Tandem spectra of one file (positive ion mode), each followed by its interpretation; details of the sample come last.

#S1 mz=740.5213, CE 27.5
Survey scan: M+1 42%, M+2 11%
'599.5030': 1.000 "C39H67O4+" | '306.2775': 0.074 | '263.2368': 0.159 "C18H31O+" | '135.1167': 0.068 "C10H15+" | '133.1009': 0.061 "C10H13+" | '123.1168': 0.146 "C9H15+" | '121.1012': 0.086 "C9H13+" | '109.1012': 0.157 "C8H13+" | '95.0855': 0.260 "C7H11+" | '93.0699': 0.074 "C7H9+" | '83.0856': 0.067 "C6H11+" | '81.0699': 0.301 "C6H9+" | '69.0700': 0.063 "C5H9+" | '67.0544': 0.199 "C5H7+"
Call: Composition C41H75NO8P+; not identified further. Class: Glycerophospholipids. Estimated probability 1.00. It comes off at 16.2 min.

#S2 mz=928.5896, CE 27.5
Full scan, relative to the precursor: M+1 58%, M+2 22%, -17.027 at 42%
'651.5339': 1.000 | '341.3047': 0.162 "C21H41O3+" | '131.0854': 0.113 "C10H11+" | '119.0855': 0.106 "C9H11+" | '109.1012': 0.124 "C8H13+" | '95.0855': 0.209 "C7H11+" | '93.0699': 0.141 "C7H9+" | '91.0542': 0.126 "C7H7+" | '85.1013': 0.121 "C6H13+" | '81.0700': 0.167 "C6H9+" | '79.0542': 0.109 "C6H7+" | '71.0856': 0.152 "C5H11+" | '67.0543': 0.129 "C5H7+" | '57.0703': 0.151 "C4H9+"
Call: Level 3: PI 40:6 | C49H83O13P | [M+NH4]+. It comes off at 16.2 min.

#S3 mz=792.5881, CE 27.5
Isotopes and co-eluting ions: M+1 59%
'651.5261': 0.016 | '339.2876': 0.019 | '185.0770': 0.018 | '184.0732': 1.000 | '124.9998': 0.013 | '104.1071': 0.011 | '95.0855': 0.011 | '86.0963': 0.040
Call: [M+H]+ of PC O-38:6, C46H82NO7P (rule-based lipid annotation). It comes off at 16.2 min.

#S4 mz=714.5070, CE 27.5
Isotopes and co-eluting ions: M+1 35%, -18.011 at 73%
'599.5027': 0.164 | '573.4869': 1.000 "C37H65O4+" | '313.2734': 0.254 "C19H37O3+" | '184.0733': 0.364 | '155.0105': 0.101 "C3H8O5P+" | '121.1013': 0.125 "C9H13+" | '109.1010': 0.152 "C8H13+" | '95.0854': 0.271 "C7H11+" | '85.1013': 0.103 "C6H13+" | '83.0855': 0.138 "C6H11+" | '81.0699': 0.193 "C6H9+" | '71.0857': 0.154 "C5H11+" | '67.0545': 0.128 "C5H7+" | '57.0703': 0.145 "C4H9+"
Call: Composition C39H73NO8P+; not identified further. Class: Glycerophospholipids. Estimated probability 0.99. It comes off at 16.2 min.

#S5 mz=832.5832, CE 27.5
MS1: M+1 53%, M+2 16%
'184.0732': 1.000 | '124.9997': 0.016 | '86.0964': 0.041 "C5H12N+"
Call: Likely formula C48H82NO8P ([M+H]+, ion C48H83NO8P+). Class: Glycerophospholipids. Estimated probability 0.99. It comes off at 16.3 min.

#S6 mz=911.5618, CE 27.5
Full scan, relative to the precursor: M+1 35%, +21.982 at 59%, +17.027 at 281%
'651.5341': 1.000 | '341.3048': 0.498 "C21H41O3+" | '131.0854': 0.248 "C10H11+" | '119.0854': 0.280 "C9H11+" | '109.1012': 0.302 "C8H13+" | '95.0854': 0.511 "C7H11+" | '93.0698': 0.324 "C7H9+" | '91.0542': 0.292 "C7H7+" | '85.1012': 0.283 "C6H13+" | '81.0699': 0.447 "C6H9+" | '79.0542': 0.248 "C6H7+" | '71.0856': 0.444 "C5H11+" | '67.0544': 0.282 "C5H7+" | '57.0703': 0.380 "C4H9+"
Call: Lipid PI 40:6 (C49H83O13P, [M+H]+); chains and positions are not fixed. Estimated probability 0.95. It comes off at 16.3 min.

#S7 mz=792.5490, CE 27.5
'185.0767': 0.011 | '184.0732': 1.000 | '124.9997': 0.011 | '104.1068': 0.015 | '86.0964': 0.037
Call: Composition C43H80NNaO8P+; not identified further. Class: Glycerophospholipids. Another ion of the same compound would help confirm this. Estimated probability 0.94. It comes off at 16.3 min.

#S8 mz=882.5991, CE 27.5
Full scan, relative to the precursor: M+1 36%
'544.5596': 0.010 | '448.5397': 0.010 | '184.0731': 1.000 | '172.8449': 0.010 | '146.9822': 0.015 | '124.9997': 0.016 | '86.0965': 0.055 "C5H12N+"
Call: Fragments are those of a phosphatidylcholine. Mass fits PC 44:10, C52H84NO8P, as [M+H]+. It comes off at 16.3 min.

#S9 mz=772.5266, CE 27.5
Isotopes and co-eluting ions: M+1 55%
'388.2606': 0.294 "C20H39NO4P+" | '385.2732': 1.000 "C25H37O3+" | '133.1009': 0.150 "C10H13+" | '131.0853': 0.182 "C10H11+" | '121.1010': 0.150 "C9H13+" | '119.0855': 0.189 "C9H11+" | '107.0854': 0.202 "C8H11+" | '105.0699': 0.154 "C8H9+" | '95.0855': 0.238 "C7H11+" | '93.0698': 0.283 "C7H9+" | '91.0542': 0.190 "C7H7+" | '81.0699': 0.280 "C6H9+" | '79.0542': 0.201 "C6H7+" | '67.0544': 0.278
Call: Tentative: PE O-40:9 (C45H74NO7P, [M+H]+). (ether phosphatidylethanolamine). It comes off at 16.3 min.

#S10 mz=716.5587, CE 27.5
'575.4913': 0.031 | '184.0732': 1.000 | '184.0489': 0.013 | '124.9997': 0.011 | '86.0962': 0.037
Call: [M+H]+ of PC O-32:2, C40H78NO7P (rule-based lipid annotation). It comes off at 16.3 min.

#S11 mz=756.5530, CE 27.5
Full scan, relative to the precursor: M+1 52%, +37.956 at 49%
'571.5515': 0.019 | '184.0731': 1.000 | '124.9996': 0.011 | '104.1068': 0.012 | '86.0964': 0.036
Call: Level 3: PC 34:3 | C42H78NO8P | [M+H]+. Only the total of carbons and double bonds is known. It comes off at 16.3 min.

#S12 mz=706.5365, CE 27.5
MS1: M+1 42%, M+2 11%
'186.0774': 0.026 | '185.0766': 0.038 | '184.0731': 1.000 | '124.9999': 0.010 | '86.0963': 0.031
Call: phosphatidylcholine; PC 30:0; C38H76NO8P; [M+H]+. It comes off at 16.4 min.

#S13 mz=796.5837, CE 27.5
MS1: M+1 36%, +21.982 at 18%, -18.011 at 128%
'186.0774': 0.020 | '185.0769': 0.052 | '184.0731': 1.000 | '124.9996': 0.011 | '86.0963': 0.041 "C5H12N+"
Call: Composition C45H83NO8P+; not identified further. Class: Glycerophospholipids. Estimated probability 1.00. It comes off at 16.4 min.

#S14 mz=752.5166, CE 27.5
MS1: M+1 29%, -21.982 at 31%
'611.5027': 0.283 "C40H67O4+" | '325.2731': 0.389 "C20H37O3+" | '203.1795': 0.079 "C15H23+" | '184.0732': 1.000 | '121.1009': 0.086 "C9H13+" | '119.0859': 0.067 "C9H11+" | '109.1011': 0.059 "C8H13+" | '97.1012': 0.052 "C7H13+" | '95.0854': 0.109 "C7H11+" | '91.0541': 0.079 "C7H7+" | '83.0854': 0.052 "C6H11+" | '81.0698': 0.093 "C6H9+" | '69.0700': 0.057 "C5H9+" | '67.0544': 0.062 "C5H7+"
Call: Composition C42H75NO8P+; not identified further. Class: Glycerophospholipids. Estimated probability 0.98. It comes off at 16.4 min.

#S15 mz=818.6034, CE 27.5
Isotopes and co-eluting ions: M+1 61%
'185.0757': 0.017 | '184.0731': 1.000 | '124.9999': 0.012 | '104.1068': 0.019 | '86.0964': 0.048 "C5H12N+"
Call: Lipid: PC O-40:7 (C48H84NO7P, [M+H]+). Only the total of carbons and double bonds is known. It comes off at 16.4 min.

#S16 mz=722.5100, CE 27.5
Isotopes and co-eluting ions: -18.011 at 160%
'520.5075': 0.069 "C34H66NO2+" | '502.5013': 0.095 | '387.2891': 0.080 "C25H39O3+" | '362.2461': 0.073 | '361.2728': 0.117 "C23H37O3+" | '185.0771': 0.098 | '184.0732': 1.000 | '121.1011': 0.056 "C9H13+" | '119.0854': 0.072 "C9H11+" | '95.0856': 0.086 "C7H11+" | '93.0698': 0.072 "C7H9+" | '86.0963': 0.123 "C5H12N+" | '81.0699': 0.094 "C6H9+" | '67.0543': 0.064 "C5H7+"
Call: Composition C41H73NO7P+; not identified further. Class: Glycerophospholipids. Estimated probability 0.96. It comes off at 16.4 min.

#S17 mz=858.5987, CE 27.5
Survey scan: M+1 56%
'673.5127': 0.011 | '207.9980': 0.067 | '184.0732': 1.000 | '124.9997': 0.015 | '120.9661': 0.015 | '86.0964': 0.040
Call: [M+H]+ of PC 42:8, C50H84NO8P (rule-based lipid annotation). It comes off at 16.4 min.

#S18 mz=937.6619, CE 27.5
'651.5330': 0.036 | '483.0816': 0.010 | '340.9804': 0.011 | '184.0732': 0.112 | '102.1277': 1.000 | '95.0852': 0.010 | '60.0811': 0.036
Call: Not annotated. It comes off at 16.4 min.

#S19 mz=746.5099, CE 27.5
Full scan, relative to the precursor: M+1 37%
'385.2720': 0.345 | '383.2574': 1.000 "C25H35O3+" | '364.2603': 0.385 "C18H39NO4P+" | '184.0731': 0.546 | '131.0856': 0.219 "C10H11+" | '119.0855': 0.237 "C9H11+" | '107.0855': 0.193 "C8H11+" | '105.0698': 0.225 "C8H9+" | '95.0856': 0.242 "C7H11+" | '93.0699': 0.320 "C7H9+" | '91.0543': 0.345 "C7H7+" | '81.0699': 0.337 "C6H9+" | '79.0542': 0.340 "C6H7+" | '67.0544': 0.327 "C5H7+"
Call: Composition C43H73NO7P+; not identified further. Class: Glycerophospholipids. Estimated probability 0.92. It comes off at 16.4 min.

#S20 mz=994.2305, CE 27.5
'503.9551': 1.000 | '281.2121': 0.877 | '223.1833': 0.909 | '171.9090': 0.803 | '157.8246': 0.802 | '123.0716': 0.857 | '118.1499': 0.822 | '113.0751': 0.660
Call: Unknown. It comes off at 16.5 min.

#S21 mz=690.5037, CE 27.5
'575.5026': 1.000 | '239.2365': 0.057 "C16H31O+" | '184.0732': 0.322 | '155.0102': 0.116 "C3H8O5P+" | '123.1165': 0.077 "C9H15+" | '121.1012': 0.072 "C9H13+" | '109.1011': 0.095 "C8H13+" | '95.0854': 0.173 "C7H11+" | '83.0854': 0.112 "C6H11+" | '81.0700': 0.143 "C6H9+" | '71.0855': 0.064 "C5H11+" | '69.0700': 0.065 "C5H9+" | '67.0543': 0.099 "C5H7+" | '57.0702': 0.077 "C4H9+"
Call: Composition C37H73NO8P+; not identified further. Class: Glycerophospholipids. Estimated probability 1.00. It comes off at 16.5 min.

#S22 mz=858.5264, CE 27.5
'673.5134': 0.021 | '207.9979': 0.112 "C3H8NNaO6P+" | '184.0731': 1.000 | '124.9995': 0.014 | '120.9660': 0.030 | '86.0963': 0.045 "C5H12N+"
Call: Composition C46H78NNaO10P+; not identified further. Class: Glycerophospholipids. Estimated probability 0.94. It comes off at 16.5 min.

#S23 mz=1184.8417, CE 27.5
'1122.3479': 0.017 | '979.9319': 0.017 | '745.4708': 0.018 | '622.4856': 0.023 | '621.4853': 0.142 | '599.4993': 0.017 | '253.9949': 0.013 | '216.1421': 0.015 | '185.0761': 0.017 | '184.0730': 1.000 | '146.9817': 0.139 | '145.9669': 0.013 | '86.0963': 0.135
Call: No confident match or formula. It comes off at 16.6 min.

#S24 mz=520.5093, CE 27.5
'520.5083': 0.261 "C34H66NO2+ precursor" | '502.4985': 1.000 "C34H64NO+ (loss of H2O)" | '280.2638': 0.623 "C18H34NO+" | '264.2685': 0.316 "C18H34N+" | '252.2688': 0.049 "C17H34N+" | '135.1160': 0.048 "C10H15+" | '121.1010': 0.165 "C9H13+" | '95.0857': 0.068 "C7H11+" | '93.0699': 0.076 "C7H9+" | '89.0597': 0.069 | '83.0856': 0.150 "C6H11+" | '81.0699': 0.095 "C6H9+" | '69.0700': 0.154 "C5H9+" | '67.0546': 0.064 "C5H7+"
Call: Fragments are those of a ceramide. Mass fits Cer 18:1;O2/16:0, C34H67NO3, as [M+H-H2O]+. It comes off at 16.6 min.

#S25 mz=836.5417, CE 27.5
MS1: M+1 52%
'651.5336': 1.000 | '341.3052': 0.210 "C21H41O3+" | '184.0731': 0.308 | '131.0855': 0.206 "C10H11+" | '119.0855': 0.205 "C9H11+" | '109.1012': 0.212 "C8H13+" | '95.0855': 0.391 "C7H11+" | '93.0699': 0.247 "C7H9+" | '91.0542': 0.260 "C7H7+" | '85.1012': 0.253 "C6H13+" | '81.0699': 0.324 "C6H9+" | '71.0856': 0.328 "C5H11+" | '67.0544': 0.233 "C5H7+" | '57.0702': 0.264 "C4H9+"
Call: Lipid: PS 40:6 (C46H78NO10P, [M+H]+). It comes off at 16.6 min.

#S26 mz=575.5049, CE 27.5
'575.5018': 0.595 "C37H67O4+ precursor" | '239.2360': 0.120 "C16H31O+" | '123.1167': 0.419 "C9H15+" | '121.1011': 0.139 "C9H13+" | '109.1010': 0.656 "C8H13+" | '97.1011': 0.165 "C7H13+" | '95.0854': 0.880 "C7H11+" | '85.1011': 0.281 "C6H13+" | '83.0855': 0.388 "C6H11+" | '81.0700': 1.000 "C6H9+" | '71.0856': 0.539 "C5H11+" | '69.0701': 0.371 "C5H9+" | '67.0544': 0.500 "C5H7+" | '57.0702': 0.285 "C4H9+"
Call: Composition C37H67O4+; not identified further. Class: Glycerolipids. Estimated probability 1.00. It comes off at 16.6 min.

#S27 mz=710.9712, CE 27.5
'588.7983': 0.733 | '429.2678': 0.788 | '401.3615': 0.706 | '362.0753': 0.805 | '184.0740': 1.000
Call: Unknown. It comes off at 16.6 min.

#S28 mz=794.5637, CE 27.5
'622.4813': 0.032 | '621.4816': 0.041 | '526.3293': 0.018 | '387.2894': 0.048 "C25H39O3+" | '310.2721': 0.030 | '185.0765': 0.063 | '184.0732': 1.000 | '146.9816': 0.058 | '133.1006': 0.016 | '124.9997': 0.017 | '95.0853': 0.016 | '86.0964': 0.077 "C5H12N+" | '81.0699': 0.019 | '67.0543': 0.017
Call: Likely formula C45H80NO8P ([M+H]+, ion C45H81NO8P+). Class: Glycerophospholipids. Estimated probability 0.97. It comes off at 16.6 min.

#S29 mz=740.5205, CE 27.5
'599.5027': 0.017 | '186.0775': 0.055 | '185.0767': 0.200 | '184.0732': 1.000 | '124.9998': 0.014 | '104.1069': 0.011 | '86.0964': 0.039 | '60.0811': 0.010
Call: Likely formula C41H74NO8P ([M+H]+, ion C41H75NO8P+). Class: Glycerophospholipids. Estimated probability 0.93. It comes off at 16.6 min.

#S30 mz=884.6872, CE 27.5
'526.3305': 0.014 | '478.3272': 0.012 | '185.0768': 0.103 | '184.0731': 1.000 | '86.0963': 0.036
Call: Unassigned. It comes off at 16.6 min.

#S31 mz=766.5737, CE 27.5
'625.5138': 0.123 "C34H74O7P+" | '184.0732': 1.000 | '123.1162': 0.016 | '121.1012': 0.016 | '109.1009': 0.022 | '107.0854': 0.017 | '95.0855': 0.044 "C7H11+" | '93.0698': 0.022 | '86.0964': 0.036 | '83.0854': 0.016 | '81.0699': 0.033 | '71.0856': 0.019 | '67.0544': 0.026 | '57.0702': 0.018
Call: [M+H]+ of PC O-36:5, C44H80NO7P (rule-based lipid annotation). It comes off at 16.6 min.

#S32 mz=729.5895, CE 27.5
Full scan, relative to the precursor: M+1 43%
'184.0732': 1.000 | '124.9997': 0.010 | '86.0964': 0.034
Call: Lipid SM 36:2;O2 (C41H81N2O6P, [M+H]+); chains and positions are not fixed. Estimated probability 0.97. It comes off at 16.6 min.

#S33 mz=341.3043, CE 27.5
'341.3046': 1.000 "C21H41O3+ precursor" | '285.2779': 0.049 "C18H37O2+ (loss of C3H4O)" | '123.1168': 0.056 "C9H15+" | '109.1011': 0.116 "C8H13+" | '97.1012': 0.095 "C7H13+" | '95.0855': 0.180 "C7H11+" | '85.1012': 0.248 "C6H13+" | '83.0854': 0.092 "C6H11+" | '81.0700': 0.121 "C6H9+" | '71.0856': 0.344 "C5H11+" | '69.0701': 0.068 "C5H9+" | '67.0544': 0.049 "C5H7+" | '57.0703': 0.308 "C4H9+" | '57.0339': 0.094 "C3H5O+"
Call: Composition C21H41O3+; not identified further. Class: Glycerolipids. May be an in-source fragment. Estimated probability 1.00. It comes off at 16.6 min.

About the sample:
MS platform: Thermo Q Exactive Orbitrap
Sample: run type: pooled QC; method: positive mode; treatment: High Fat Diet; genotype: WT; sample source: Heart
Project: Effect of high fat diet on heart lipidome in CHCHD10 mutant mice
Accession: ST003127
